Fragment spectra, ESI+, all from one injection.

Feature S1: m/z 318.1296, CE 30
[95.061, 0.45] = C5H7N2+ | [110.072, 0.32] = C5H8N3+ | [156.077, 0.45] = C6H10N3O2+ | [190.098, 1.00] = C10H12N3O+ | [212.856, 0.22] | [238.119, 0.90] = C11H16N3O3+ (CH4O4 lost) | [282.109, 0.59] = C12H16N3O5+ (2 H2O lost) | [300.121, 0.26] | [318.130, 0.36] = C12H20N3O7+ (precursor)
C12H20N3O7+; most likely C12H19N3O7 as [M+H]+. No structure assigned. Confidence 0.98. RT 939 s.
Chance of each structure for C12H19N3O7 [M+H]+: N-(1-Deoxy-1-fructosyl)histidine, O=C(O)C(Cc1c[nH]cn1)NCC1(O)OC(CO)C(O)C1O 22% | <small>D</small>-Fructose-<small>L</small>-histidine, O=C(O)C(Cc1cnc[nH]1)NCC(=O)C(O)C(O)C(O)CO 20% | O=C(O)C(Cc1cnc[nH]1)NCC1(O)OCC(O)C(O)C1O 5% | other 53%

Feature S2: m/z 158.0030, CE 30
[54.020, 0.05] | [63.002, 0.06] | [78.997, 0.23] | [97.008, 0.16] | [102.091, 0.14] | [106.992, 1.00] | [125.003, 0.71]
No confident match or formula. RT 945 s.

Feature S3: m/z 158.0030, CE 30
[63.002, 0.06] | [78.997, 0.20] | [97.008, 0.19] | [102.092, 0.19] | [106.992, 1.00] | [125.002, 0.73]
No annotation. RT 949 s.

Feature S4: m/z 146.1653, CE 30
[72.081, 1.00] = C4H10N+ (C3H10N2 lost) | [75.897, 0.09] | [105.954, 0.13] | [112.112, 0.39] | [123.964, 0.37]
C7H20N3+; most likely C7H19N3 as [M+H]+. No structure assigned. Class: Organonitrogen compounds. Confidence 0.94. RT 965 s.
Chance of each structure for C7H19N3 [M+H]+: spermidine, NCCCCNCCCN 30% | other 70%

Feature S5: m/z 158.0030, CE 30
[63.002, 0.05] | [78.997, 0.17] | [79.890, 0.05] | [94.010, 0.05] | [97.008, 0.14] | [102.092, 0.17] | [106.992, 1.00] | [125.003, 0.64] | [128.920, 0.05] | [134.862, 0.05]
No annotation. RT 966 s.

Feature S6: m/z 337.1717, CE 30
[60.056, 0.10] | [70.065, 0.23] = C4H8N+ | [114.103, 0.12] = C5H12N3+ | [175.120, 0.08] = C6H15N4O2+ | [257.161, 0.09] = C11H21N4O3+ (CH4O4 lost) | [337.172, 1.00] = C12H25N4O7+ (precursor)
C12H25N4O7+; most likely C12H24N4O7 as [M+H]+. No structure assigned. Confidence 0.80. RT 951 s.
Chance of each structure for C12H24N4O7 [M+H]+: N2-Fructopyranosylarginine, N=C(N)NCCCC(NCC1(O)OCC(O)C(O)C1O)C(=O)O 9% | NC(N)=NCCCC(NCC(=O)C(O)C(O)C(O)CO)C(=O)O 4% | other 87%

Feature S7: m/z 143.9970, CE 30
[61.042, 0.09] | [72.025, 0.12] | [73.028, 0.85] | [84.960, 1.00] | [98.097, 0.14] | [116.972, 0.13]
Unknown. RT 943 s.

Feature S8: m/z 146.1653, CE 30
[54.086, 0.07] | [58.065, 0.10] = C3H8N+ (C4H12N2 lost) | [72.081, 1.00] = C4H10N+ (*CCCCN) | [96.028, 0.08] | [112.112, 0.17] | [123.965, 0.28] | [129.139, 0.14] = C7H17N2+ (NH3 lost)
Best structure, with high confidence: spermidine, NCCCCNCCCN (C7H19N3, [M+H]+). Confidence 0.92. RT 939 s.
Chance of each structure for C7H19N3 [M+H]+: spermidine, NCCCCNCCCN 92% | other 8%

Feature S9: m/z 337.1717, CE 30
[51.991, 0.04] | [60.056, 0.10] | [70.065, 0.26] = C4H8N+ | [114.103, 0.05] = C5H12N3+ | [158.093, 0.05] = C6H12N3O2+ | [175.119, 0.07] = C6H15N4O2+ | [257.162, 0.07] | [319.161, 0.08] = C12H23N4O6+ (H2O lost) | [337.172, 1.00] = C12H25N4O7+ (precursor)
C12H25N4O7+; most likely C12H24N4O7 as [M+H]+. No structure assigned. Confidence 0.72. RT 939 s.
Chance of each structure for C12H24N4O7 [M+H]+: N2-Fructopyranosylarginine, N=C(N)NCCCC(NCC1(O)OCC(O)C(O)C1O)C(=O)O 7% | NC(N)=NCCCC(NCC(=O)C(O)C(O)C(O)CO)C(=O)O 4% | other 89%

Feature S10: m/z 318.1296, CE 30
[81.034, 0.17] = C5H5O+ | [93.996, 0.14] | [95.061, 0.30] = C5H7N2+ | [156.077, 0.33] = C6H10N3O2+ | [190.098, 1.00] = C10H12N3O+ | [209.901, 0.48] | [220.109, 0.27] = C11H14N3O2+ (CH6O5 lost) | [238.119, 0.89] = C11H16N3O3+ (CH4O4 lost) | [282.107, 0.51] | [300.119, 0.28] = C12H18N3O6+ (H2O lost) | [318.130, 0.45] = C12H20N3O7+ (precursor)
C12H20N3O7+; most likely C12H19N3O7 as [M+H]+. No structure assigned. Confidence 0.95. RT 944 s.
Chance of each structure for C12H19N3O7 [M+H]+: <small>D</small>-Fructose-<small>L</small>-histidine, O=C(O)C(Cc1cnc[nH]1)NCC(=O)C(O)C(O)C(O)CO 19% | N-(1-Deoxy-1-fructosyl)histidine, O=C(O)C(Cc1c[nH]cn1)NCC1(O)OC(CO)C(O)C1O 12% | O=C(O)C(Cc1cnc[nH]1)NCC1(O)OCC(O)C(O)C1O 5% | other 64%

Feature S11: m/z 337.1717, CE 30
[53.919, 0.05] | [60.055, 0.06] | [70.065, 0.19] = C4H8N+ | [175.119, 0.11] = C6H15N4O2+ | [198.113, 0.06] = C10H16NO3+ | [319.162, 0.08] = C12H23N4O6+ (H2O lost) | [337.171, 1.00] = C12H25N4O7+ (precursor)
C12H25N4O7+; most likely C12H24N4O7 as [M+H]+. No structure assigned. Confidence 0.71. RT 966 s.
Chance of each structure for C12H24N4O7 [M+H]+: N2-Fructopyranosylarginine, N=C(N)NCCCC(NCC1(O)OCC(O)C(O)C1O)C(=O)O 7% | NC(N)=NCCCC(NCC(=O)C(O)C(O)C(O)CO)C(=O)O 4% | other 89%

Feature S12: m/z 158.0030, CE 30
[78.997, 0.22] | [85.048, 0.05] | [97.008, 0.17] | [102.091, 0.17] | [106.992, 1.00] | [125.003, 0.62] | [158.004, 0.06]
Unknown. RT 941 s.

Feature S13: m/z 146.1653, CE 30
[72.081, 1.00] = C4H10N+ (C3H10N2 lost) | [112.112, 0.16] | [123.964, 0.30] | [129.139, 0.13] = C7H17N2+ (NH3 lost)
C7H20N3+; most likely C7H19N3 as [M+H]+. No structure assigned. Confidence 0.94. RT 947 s.
Chance of each structure for C7H19N3 [M+H]+: spermidine, NCCCCNCCCN 30% | N'-(2-aminopropyl)butane-1,4-diamine, CC(N)CNCCCCN 4% | other 66%

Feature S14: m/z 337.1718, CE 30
[60.056, 0.06] | [70.065, 0.22] = C4H8N+ | [112.087, 0.05] = C5H10N3+ | [114.102, 0.06] = C5H12N3+ | [173.141, 0.05] = C7H17N4O+ | [175.119, 0.09] = C6H15N4O2+ | [232.065, 0.06] | [319.161, 0.07] = C12H23N4O6+ (H2O lost) | [337.172, 1.00] = C12H25N4O7+ (precursor)
C12H25N4O7+; most likely C12H24N4O7 as [M+H]+. No structure assigned. Confidence 0.79. RT 947 s.
Chance of each structure for C12H24N4O7 [M+H]+: N2-Fructopyranosylarginine, N=C(N)NCCCC(NCC1(O)OCC(O)C(O)C1O)C(=O)O 9% | NC(N)=NCCCC(NCC(=O)C(O)C(O)C(O)CO)C(=O)O 4% | other 87%

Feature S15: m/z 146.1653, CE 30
[58.066, 0.13] = C3H8N+ (C4H12N2 lost) | [67.935, 0.08] | [72.081, 1.00] = C4H10N+ (*CCCCN) | [112.112, 0.23] | [123.964, 0.36] | [129.138, 0.12] = C7H17N2+ (NH3 lost) | [131.854, 0.09]
Best structure, with high confidence: spermidine, NCCCCNCCCN (C7H19N3, [M+H]+). Confidence 0.92. RT 943 s.
Chance of each structure for C7H19N3 [M+H]+: spermidine, NCCCCNCCCN 92% | other 8%

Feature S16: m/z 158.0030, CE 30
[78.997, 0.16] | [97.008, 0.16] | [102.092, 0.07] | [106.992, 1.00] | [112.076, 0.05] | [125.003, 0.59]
Not annotated. RT 954 s.

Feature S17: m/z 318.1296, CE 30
[81.034, 0.16] = C5H5O+ | [85.973, 0.17] | [95.061, 0.42] = C5H7N2+ | [150.176, 0.17] | [156.077, 0.23] = C6H10N3O2+ | [190.098, 1.00] = C10H12N3O+ | [220.107, 0.30] | [238.119, 0.94] = C11H16N3O3+ (CH4O4 lost) | [282.108, 0.45] = C12H16N3O5+ (2 H2O lost) | [300.121, 0.18] | [318.130, 0.27] = C12H20N3O7+ (precursor)
C12H20N3O7+; most likely C12H19N3O7 as [M+H]+. No structure assigned. Confidence 0.95. RT 951 s.
Chance of each structure for C12H19N3O7 [M+H]+: <small>D</small>-Fructose-<small>L</small>-histidine, O=C(O)C(Cc1cnc[nH]1)NCC(=O)C(O)C(O)C(O)CO 20% | N-(1-Deoxy-1-fructosyl)histidine, O=C(O)C(Cc1c[nH]cn1)NCC1(O)OC(CO)C(O)C1O 12% | O=C(O)C(Cc1cnc[nH]1)NCC1(O)OCC(O)C(O)C1O 5% | other 63%

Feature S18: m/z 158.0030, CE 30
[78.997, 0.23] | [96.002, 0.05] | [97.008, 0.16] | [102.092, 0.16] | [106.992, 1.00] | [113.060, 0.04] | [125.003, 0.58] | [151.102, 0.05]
Not annotated. RT 962 s.

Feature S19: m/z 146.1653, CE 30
[64.927, 0.12] | [72.081, 1.00] = C4H10N+ (*CCCCN) | [75.053, 0.11] | [75.092, 0.11] = C3H11N2+ (C4H9N lost) | [112.112, 0.27] | [123.965, 0.35]
Best structure, with high confidence: spermidine, NCCCCNCCCN (C7H19N3, [M+H]+). Class: Organonitrogen compounds. Confidence 0.90. RT 960 s.
Chance of each structure for C7H19N3 [M+H]+: spermidine, NCCCCNCCCN 90% | other 10%

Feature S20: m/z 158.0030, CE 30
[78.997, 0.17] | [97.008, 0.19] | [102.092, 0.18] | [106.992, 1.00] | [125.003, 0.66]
Not annotated. RT 937 s.

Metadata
MS platform: Thermo Q Exactive HF hybrid Orbitrap
This injection: run type: pooled QC; material: Feces; chromatography: HILIC; XBridge BEH Amide (100 x 2.1mm,2.5um)
Dataset: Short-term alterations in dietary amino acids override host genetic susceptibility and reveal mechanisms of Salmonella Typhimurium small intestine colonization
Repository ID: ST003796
